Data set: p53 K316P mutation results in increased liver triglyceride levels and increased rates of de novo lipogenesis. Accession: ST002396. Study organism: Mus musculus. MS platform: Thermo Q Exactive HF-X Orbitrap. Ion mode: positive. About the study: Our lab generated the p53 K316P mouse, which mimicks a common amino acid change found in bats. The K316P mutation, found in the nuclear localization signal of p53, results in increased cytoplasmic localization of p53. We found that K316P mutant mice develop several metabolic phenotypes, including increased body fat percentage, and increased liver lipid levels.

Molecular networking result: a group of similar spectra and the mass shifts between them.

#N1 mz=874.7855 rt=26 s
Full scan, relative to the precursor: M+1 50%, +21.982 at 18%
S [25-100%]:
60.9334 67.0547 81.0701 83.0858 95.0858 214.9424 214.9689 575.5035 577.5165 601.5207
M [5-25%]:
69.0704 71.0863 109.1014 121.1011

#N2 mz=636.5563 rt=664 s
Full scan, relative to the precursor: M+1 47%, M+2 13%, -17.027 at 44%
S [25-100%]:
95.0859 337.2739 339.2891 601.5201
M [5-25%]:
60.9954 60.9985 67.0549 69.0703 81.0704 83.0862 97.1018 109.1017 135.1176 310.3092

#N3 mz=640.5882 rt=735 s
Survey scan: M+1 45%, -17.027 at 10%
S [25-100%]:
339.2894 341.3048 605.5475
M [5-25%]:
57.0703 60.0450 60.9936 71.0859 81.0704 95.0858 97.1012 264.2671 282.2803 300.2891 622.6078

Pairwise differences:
N3 = N2 +H4 (4.0319)
N1 = N2 +C16H30O (238.2292)

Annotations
N2: Assigned ions: 601.5201 C39H69O4+, 339.2891 C21H39O3+, 337.2739 C21H37O3+, 109.1017 C8H13+, 95.0859 C7H11+, 81.0704 C6H9+. DG 18:1_18:2, C39H70O5, [M+NH4]+; diacylglycerol by its class-specific fragments.
N3: Ion C39H78NO5+, likely [M+NH4]+ of C39H74O5; structure open.
N1: Tentative composition C55H104NO6+.
